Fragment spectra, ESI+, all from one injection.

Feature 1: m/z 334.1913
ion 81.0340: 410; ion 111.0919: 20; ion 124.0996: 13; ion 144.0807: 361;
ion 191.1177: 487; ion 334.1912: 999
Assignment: Tentative composition C21H24N3O+. Confidence 0.79. Eluted at 4.4 min.
Fragment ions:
  81.0340 C5H5O+
  111.0919 C6H11N2+
  144.0807 C10H10N+
  191.1177 C11H15N2O+
  334.1912 precursor

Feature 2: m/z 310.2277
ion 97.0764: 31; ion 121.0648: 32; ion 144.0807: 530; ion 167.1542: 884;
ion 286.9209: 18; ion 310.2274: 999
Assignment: Ion formula C20H28N3+; adduct and structure open. Likely class: Indoles and derivatives. Confidence 0.98. Eluted at 4.7 min.
Fragment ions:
  144.0807 C10H10N+
  167.1542 C10H19N2+
  310.2274 precursor

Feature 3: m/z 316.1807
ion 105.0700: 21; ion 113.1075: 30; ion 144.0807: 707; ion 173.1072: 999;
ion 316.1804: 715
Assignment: Ion formula C21H22N3+; adduct and structure open. Likely class: Quinolines and derivatives. Confidence 0.99. Eluted at 4.4 min.
Fragment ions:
  144.0807 C10H10N+
  173.1072 C11H13N2+
  316.1804 precursor

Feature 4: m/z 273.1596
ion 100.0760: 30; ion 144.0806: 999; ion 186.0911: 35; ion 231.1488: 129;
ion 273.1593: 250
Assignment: Ion C16H21N2O2+, likely [M+H]+ of C16H20N2O2; structure open. Confidence 0.76. Eluted at 5.2 min.
Fragment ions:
  144.0806 C10H10N+
  231.1488 C14H19N2O+ (loss of C2H2O)
  273.1593 precursor

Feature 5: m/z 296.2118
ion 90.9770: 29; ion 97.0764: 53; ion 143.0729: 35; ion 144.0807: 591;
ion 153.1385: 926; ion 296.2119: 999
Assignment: C19H26N3+ fits the precursor and fragments; [M+H]+ of C19H25N3. Structure not assigned. Eluted at 4.3 min.
Fragment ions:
  97.0764 C5H9N2+
  144.0807 C10H10N+
  153.1385 C9H17N2+
  296.2119 precursor

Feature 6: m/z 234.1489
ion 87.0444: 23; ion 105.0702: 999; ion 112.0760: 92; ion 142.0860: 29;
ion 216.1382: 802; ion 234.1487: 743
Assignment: Ion formula C14H20NO2+; adduct and structure open. Confidence 1.00. Eluted at 4.6 min.
Fragment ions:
  105.0702 C8H9+
  112.0760 C6H10NO+
  216.1382 C14H18NO+ (loss of H2O)
  234.1487 precursor

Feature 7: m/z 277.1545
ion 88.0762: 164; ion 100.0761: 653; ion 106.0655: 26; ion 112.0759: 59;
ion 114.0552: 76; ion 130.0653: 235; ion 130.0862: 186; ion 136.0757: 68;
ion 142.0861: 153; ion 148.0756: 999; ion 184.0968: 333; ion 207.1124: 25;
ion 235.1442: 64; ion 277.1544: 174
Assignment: Ion C15H21N2O3+, likely [M+H]+ of C15H20N2O3; structure open. Likely class: Organooxygen compounds. Confidence 0.84. Eluted at 4.7 min.
Fragment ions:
  88.0762 C4H10NO+
  100.0761 C5H10NO+
  112.0759 C6H10NO+
  114.0552 C5H8NO2+
  130.0653 C9H8N+
  130.0862 C6H12NO2+
  136.0757 C8H10NO+
  142.0861 C7H12NO2+
  148.0756 C9H10NO+
  184.0968 C9H14NO3+ (loss of C6H7N)
  235.1442 C13H19N2O2+ (loss of C2H2O)
  277.1544 precursor

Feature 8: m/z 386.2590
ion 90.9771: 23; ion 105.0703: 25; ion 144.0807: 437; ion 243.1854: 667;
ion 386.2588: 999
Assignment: Tentative composition C26H32N3+. Confidence 0.88. Eluted at 5.4 min.
Fragment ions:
  144.0807 C10H10N+
  243.1854 C16H23N2+
  386.2588 precursor

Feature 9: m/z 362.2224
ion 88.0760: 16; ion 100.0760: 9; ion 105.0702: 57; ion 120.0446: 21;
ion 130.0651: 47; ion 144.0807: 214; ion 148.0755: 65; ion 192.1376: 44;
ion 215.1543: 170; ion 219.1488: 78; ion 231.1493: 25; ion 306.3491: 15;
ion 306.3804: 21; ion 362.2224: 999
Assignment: Ion C23H28N3O+, likely [M+H]+ of C23H27N3O; structure open. Confidence 0.79. Eluted at 4.7 min.
Fragment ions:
  88.0760 C4H10NO+
  100.0760 C5H10NO+
  105.0702 C8H9+
  120.0446 C7H6NO+
  130.0651 C9H8N+
  144.0807 C10H10N+
  148.0755 C9H10NO+
  192.1376 C12H18NO+
  215.1543 C14H19N2+
  219.1488 C13H19N2O+
  231.1493 C14H19N2O+
  362.2224 precursor
Structure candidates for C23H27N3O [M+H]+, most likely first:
  Cc1ccc(CC(=O)N2CCN(CCc3c[nH]c4ccccc34)CC2)cc1 6%
  Cc1ccccc1CC(=O)N1CCN(CCc2c[nH]c3ccccc23)CC1 4%
  something else 90%

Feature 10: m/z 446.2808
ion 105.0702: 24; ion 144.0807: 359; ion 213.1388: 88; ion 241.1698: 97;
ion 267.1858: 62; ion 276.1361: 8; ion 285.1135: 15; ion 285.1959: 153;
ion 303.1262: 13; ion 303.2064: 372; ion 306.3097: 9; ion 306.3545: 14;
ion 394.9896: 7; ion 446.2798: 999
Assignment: Ion formula C28H36N3O2+; adduct and structure open. Confidence 0.99. Eluted at 4.6 min.
Fragment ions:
  105.0702 C8H9+
  144.0807 C10H10N+
  213.1388 C14H17N2+
  241.1698 C16H21N2+
  267.1858 C18H23N2+
  285.1959 C18H25N2O+
  303.2064 C18H27N2O2+
  446.2798 precursor

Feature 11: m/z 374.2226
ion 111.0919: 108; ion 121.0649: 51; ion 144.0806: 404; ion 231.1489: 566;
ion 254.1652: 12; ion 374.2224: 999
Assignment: Ion formula C24H28N3O+; adduct and structure open. Likely class: Indoles and derivatives. Confidence 0.98. Eluted at 4.4 min.
Fragment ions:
  111.0919 C6H11N2+
  121.0649 C8H9O+
  144.0806 C10H10N+
  231.1489 C14H19N2O+
  374.2224 precursor

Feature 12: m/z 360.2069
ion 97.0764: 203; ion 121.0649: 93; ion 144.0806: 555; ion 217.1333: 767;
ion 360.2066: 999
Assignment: Ion formula C23H26N3O+; adduct and structure open. Confidence 0.98. Eluted at 4.3 min.
Fragment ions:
  97.0764 C5H9N2+
  121.0649 C8H9O+
  144.0806 C10H10N+
  217.1333 C13H17N2O+
  360.2066 precursor

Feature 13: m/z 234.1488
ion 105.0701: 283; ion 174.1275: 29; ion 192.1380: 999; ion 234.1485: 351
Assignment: Ion formula C14H20NO2+; adduct and structure open. Confidence 0.99. Eluted at 5.2 min.
Fragment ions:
  105.0701 C8H9+
  192.1380 C12H18NO+ (loss of C2H2O)
  234.1485 precursor

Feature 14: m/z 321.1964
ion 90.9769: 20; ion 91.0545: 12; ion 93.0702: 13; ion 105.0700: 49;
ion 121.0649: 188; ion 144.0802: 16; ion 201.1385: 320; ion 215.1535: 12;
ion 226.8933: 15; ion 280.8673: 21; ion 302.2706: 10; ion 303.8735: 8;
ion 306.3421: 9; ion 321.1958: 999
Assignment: Ion formula C21H25N2O+; adduct and structure open. Confidence 0.99. Eluted at 4.0 min.
Fragment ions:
  105.0700 C8H9+
  121.0649 C8H9O+
  144.0802 C10H10N+
  201.1385 C13H17N2+
  321.1958 precursor

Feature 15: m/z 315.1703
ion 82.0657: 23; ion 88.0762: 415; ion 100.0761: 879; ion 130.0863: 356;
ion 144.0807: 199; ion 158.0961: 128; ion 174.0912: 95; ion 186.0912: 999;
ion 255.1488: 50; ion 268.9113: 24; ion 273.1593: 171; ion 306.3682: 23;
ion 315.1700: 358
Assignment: Ion formula C18H23N2O3+; adduct and structure open. Confidence 0.96. Eluted at 5.1 min.
Fragment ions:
  88.0762 C4H10NO+
  100.0761 C5H10NO+
  130.0863 C6H12NO2+
  144.0807 C10H10N+
  158.0961 C11H12N+
  174.0912 C11H12NO+
  186.0912 C12H12NO+
  255.1488 C16H19N2O+ (loss of C2H4O2)
  273.1593 C16H21N2O2+ (loss of C2H2O)
  315.1700 precursor

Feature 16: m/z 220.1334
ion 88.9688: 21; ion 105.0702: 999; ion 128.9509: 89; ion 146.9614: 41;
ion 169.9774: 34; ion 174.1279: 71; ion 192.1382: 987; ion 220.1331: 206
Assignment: Ion C13H18NO2+, likely [M+H]+ of C13H17NO2; structure open. Confidence 0.80. Eluted at 5.1 min.
Fragment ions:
  105.0702 C8H9+
  174.1279 C12H16N+ (loss of CH2O2)
  192.1382 C12H18NO+ (loss of CO)
  220.1331 precursor

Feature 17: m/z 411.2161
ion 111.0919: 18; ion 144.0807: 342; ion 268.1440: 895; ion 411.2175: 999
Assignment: No annotation. Eluted at 4.9 min.

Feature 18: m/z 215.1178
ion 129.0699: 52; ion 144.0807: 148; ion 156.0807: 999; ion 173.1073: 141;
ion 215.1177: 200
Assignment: Ion C13H15N2O+, likely [M+H]+ of C13H14N2O; structure open. Confidence 0.91. Eluted at 5.1 min.
Fragment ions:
  129.0699 C10H9+ (loss of C3H6N2O)
  144.0807 C10H10N+ (loss of C3H5NO)
  156.0807 C11H10N+ (loss of C2H5NO)
  173.1073 C11H13N2+ (loss of C2H2O)
  215.1177 precursor

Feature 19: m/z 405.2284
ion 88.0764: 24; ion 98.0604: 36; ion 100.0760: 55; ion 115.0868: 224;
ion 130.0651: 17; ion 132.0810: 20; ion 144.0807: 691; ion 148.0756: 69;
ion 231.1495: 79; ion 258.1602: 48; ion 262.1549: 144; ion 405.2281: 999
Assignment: Ion C24H29N4O2+, likely [M+H]+ of C24H28N4O2; structure open. Confidence 0.92. Eluted at 4.5 min.
Fragment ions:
  98.0604 C5H8NO+
  100.0760 C5H10NO+
  115.0868 C5H11N2O+
  144.0807 C10H10N+
  148.0756 C9H10NO+
  231.1495 C14H19N2O+
  258.1602 C15H20N3O+
  262.1549 C14H20N3O2+
  405.2281 precursor

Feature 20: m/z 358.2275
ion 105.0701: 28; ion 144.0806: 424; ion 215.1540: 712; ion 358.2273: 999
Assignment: Ion C24H28N3+, likely [M+H]+ of C24H27N3; structure open. Confidence 0.90. Eluted at 4.9 min.
Fragment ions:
  105.0701 C8H9+
  144.0806 C10H10N+
  215.1540 C14H19N2+
  358.2273 precursor
Structure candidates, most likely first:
  Nc1cccc(C23CCCC(C2)N(Cc2ccnc4ccccc24)CC3)c1 as [M+H]+ 8%
  Cc1c(C)[n+](CCc2c[nH]c3ccccc23)c(C)n1CCc1ccccc1 as [M]+ 7%
  something else 85%

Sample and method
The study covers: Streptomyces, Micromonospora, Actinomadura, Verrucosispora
Instrument: Q Exactive
Time: 7 days
Strain: PTE-083
Method: Q Exactive, C18, positive mode
Extract: ethyl acetate
Medium: medium A1
Material: bacterial culture crude extract
Study: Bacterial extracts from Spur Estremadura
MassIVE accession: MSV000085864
